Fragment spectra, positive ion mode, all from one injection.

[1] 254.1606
10-100%: [125.0703 [C6H9N2O+] 167.1172 [C9H15N2O+ (loss of C2H5N3O)] 195.1122 [C10H15N2O2+ (loss of CH5N3)] 254.1607 [C11H20N5O2+ (precursor)]]
0-10%: [98.0602 [C5H8NO+] 194.1278 [C10H16N3O+ (loss of CH4N2O)] 196.1153]
-> Composition C11H20N5O2+; not identified further. Likely class: Carboxylic acids and derivatives. Elutes at 0.4 min.

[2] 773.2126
10-100%: [287.0545 [C15H11O6+] 288.0577 449.1081 [C21H21O11+]]
0-10%: [450.1104]
-> Composition C33H41O21+; not identified further. Likely class: Flavonoids. Elutes at 2.9 min.

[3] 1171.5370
10-100%: [105.0181 [C3H5O4+] 111.0459 127.0389 [C6H7O3+] 129.0548 [C6H9O3+] 145.0487 [C6H9O4+] 147.0648 [C6H11O4+] 189.0397 [C7H9O6+] 213.0397 [C9H9O6+] 231.0480 237.0757 [C12H13O5+] 239.0914 [C12H15O5+] 249.0586 [C9H13O8+] 255.0864 [C12H15O6+] 257.0982 271.2436 273.0983 275.1101 293.1211 [C12H21O8+] 294.1270 309.1179 [C12H21O9+] 315.1117 341.0895 359.0956 [C15H19O10+] 377.1083 [C15H21O11+] 393.1019 [C15H21O12+] 395.1173 [C15H23O12+] 396.1232 411.1120 [C15H23O13+]]
-> Composition C53H87O28+; not identified further. Likely class: Prenol lipids. Elutes at 5.0 min.

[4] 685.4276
10-100%: [183.1483 [C10H19N2O+] 184.1509 211.1433 [C11H19N2O2+] 212.1489 217.1320 231.1699 [C11H23N2O3+] 245.1278 [C14H17N2O2+] 246.1347 324.2279 [C17H30N3O3+] 325.2337 342.1804 [C19H24N3O3+] 343.1814 427.2733 [C26H37NO4+•] 441.3077 442.3129 455.2649 [C25H35N4O4+] 456.2688 568.3556 [C27H48N6O7+•] 622.0341 685.4265 [C36H57N6O7+ (precursor)]]
0-10%: [86.0967 [C5H12N+] 199.1818 218.1319 227.1763 [C12H23N2O2+] 232.1715 358.2161 [C25H28NO+] 569.3552 [C33H49N2O6+] 588.3715 [C31H50N5O6+ (loss of C5H7NO)]]
-> Likely formula C36H56N6O7 ([M+H]+, ion C36H57N6O7+). Likely class: Polypeptides. Elutes at 4.7 min.
Candidates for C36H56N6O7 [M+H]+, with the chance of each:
0.30 CCC(C)C(NC(=O)C(NC(=O)C1CCCN1C(=O)C(Cc1ccccc1)NC(=O)C1CCCN1)C(C)CC)C(=O)NC(C(=O)O)C(C)C
0.70 something else

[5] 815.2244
10-100%: [287.0545 [C15H11O6+] 288.0580 449.1077 [C21H21O11+]]
0-10%: [127.0390 [C6H7O3+] 145.0490 [C6H9O4+] 187.0594 [C8H11O5+] 205.0703 [C8H13O6+] 450.1112]
-> Likely formula C35H42O22 ([M+H]+, ion C35H43O22+). Likely class: Flavonoids. Elutes at 3.3 min.
Candidates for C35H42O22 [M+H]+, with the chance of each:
0.09 CC(=O)OCC1OC(OC2C(Oc3c(-c4ccc(O)cc4)oc4cc(OC5OC(CO)C(O)C(O)C5O)cc(O)c4c3=O)OC(CO)C(O)C2O)C(O)C(O)C1O
0.05 CC(=O)OCC1OC(Oc2c(-c3ccc(O)cc3)oc3cc(OC4OC(CO)C(O)C(O)C4O)cc(O)c3c2=O)C(OC2OC(CO)C(O)C(O)C2O)C(O)C1O
0.86 something else

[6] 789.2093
10-100%: [303.0489 [C15H11O7+] 304.0536 465.1040 [C21H21O12+] 466.1062]
0-10%: [85.0295 145.0483 [C6H9O4+] 305.0541]
-> Composition C33H41O22+; not identified further. Likely class: Flavonoids. Elutes at 2.5 min.

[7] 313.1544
10-100%: [120.0806 [C8H10N+] 121.0841 283.1049]
0-10%: [103.0528 167.0610 [C11H7N2+] 185.0727 211.0900 239.0804 [C14H11N2O2+ (loss of C4H10O)]]
-> [M+H]+ of C18H20N2O3: Phe-Phe, NC(Cc1ccccc1)C(=O)NC(Cc1ccccc1)C(=O)O, or an isomer much like it. Likely class: Carboxylic acids and derivatives. Elutes at 3.7 min.
Candidates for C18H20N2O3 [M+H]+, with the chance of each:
0.91 Phe-Phe, NC(Cc1ccccc1)C(=O)NC(Cc1ccccc1)C(=O)O
0.09 something else

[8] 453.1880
10-100%: [133.0637 [C9H9O+] 165.0904 [C10H13O2+] 193.0852 [C11H13O3+ (piece *Oc1c(OC)cc(CC=C)cc1OC)]]
0-10%: [105.0695 [C8H9+] 150.0666 163.0783 178.0953 194.0891 393.1640]
-> Neutral formula C24H30O7 ([M+Na]+); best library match 2-(4-Allyl-2,6-dimethoxyphenoxy)-1-(3,4-dimethoxyphenyl)propyl acetate, SMILES C=CCc1cc(OC)c(OC(C)C(OC(C)=O)c2ccc(OC)c(OC)c2)c(OC)c1. Elutes at 6.9 min.

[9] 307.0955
10-100%: [84.0451 [C4H6NO+] 88.0400 [C3H6NO2+] 130.0494 [C5H8NO3+] 154.0493 [C7H8NO3+] 171.0760 [C7H11N2O3+] 217.0818 [C8H13N2O5+ (loss of C3H6OS)]]
0-10%: [102.0540 [C4H8NO2+] 108.0448 125.0703 [C6H9N2O+] 131.0526 136.0751 [C8H10NO+] 145.0490 153.0643 165.0546 [C9H9O3+] 178.0525 [C6H12NO3S+] 182.0814 199.0711 200.0550 [C8H10NO5+]]
-> Composition C11H19N2O6S+; not identified further. Elutes at 0.3 min.
Candidates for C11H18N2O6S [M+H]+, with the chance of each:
0.26 Glutamyl-S-(C3H5)-Cysteine sulfoxide, CC=C[S+]([O-])CC(NC(=O)CCC(N)C(=O)O)C(=O)O
0.74 something else

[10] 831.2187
10-100%: [303.0495 [C15H11O7+] 304.0526 465.1021 [C21H21O12+]]
0-10%: [127.0384 [C6H7O3+] 145.0490 [C6H9O4+] 187.0595 [C8H11O5+] 205.0706 [C8H13O6+] 466.1059]
-> Likely formula C35H42O23 ([M+H]+, ion C35H43O23+). Likely class: Flavonoids. Elutes at 3.2 min.
Candidates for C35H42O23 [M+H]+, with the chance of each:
0.12 CC(=O)OCC1OC(OC2C(Oc3c(-c4ccc(O)c(O)c4)oc4cc(OC5OC(CO)C(O)C(O)C5O)cc(O)c4c3=O)OC(CO)C(O)C2O)C(O)C(O)C1O (in silico)
0.03 CC(=O)OCC1OC(OC2C(Oc3cc(O)c4c(=O)c(OC5OC(CO)C(O)C(O)C5O)c(-c5ccc(O)c(O)c5)oc4c3)OC(CO)C(O)C2O)C(O)C(O)C1O (in silico)
0.85 something else

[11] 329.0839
10-100%: [167.0308 [C6H8NaO4+] 185.0410 [C6H10NaO5+] 329.0843 [C12H18NaO9+ (precursor)]]
0-10%: [108.0798 136.0614 140.0006 186.0426 200.0404 203.0512 [C6H12NaO6+] 301.0882 [C11H18NaO8+ (loss of CO)]]
-> Likely formula C12H18O9 ([M+Na]+, ion C12H18NaO9+). Elutes at 0.4 min.
Candidates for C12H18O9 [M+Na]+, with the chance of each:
0.06 CC1OC(CO)=C(OC2OC(CO)C(O)C(O)C2O)C1=O
0.04 Penicitriketo, CC(=O)C1(O)C=C(OC2OC(CO)C(O)C(O)C2O)CO1
0.03 CC1=C(OC2OC(CO)C(O)C(O)C2O)C(=O)C(O)CO1 (in silico)
0.87 something else

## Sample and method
Source given for the study: food metagenome
MS platform: maXis
Study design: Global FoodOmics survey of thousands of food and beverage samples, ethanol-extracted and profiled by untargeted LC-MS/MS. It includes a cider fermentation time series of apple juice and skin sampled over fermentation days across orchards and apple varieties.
Material: food
Method: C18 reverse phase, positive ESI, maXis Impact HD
Extract: ethanol-water
Project: GFOP - Food - Plate1-26;28
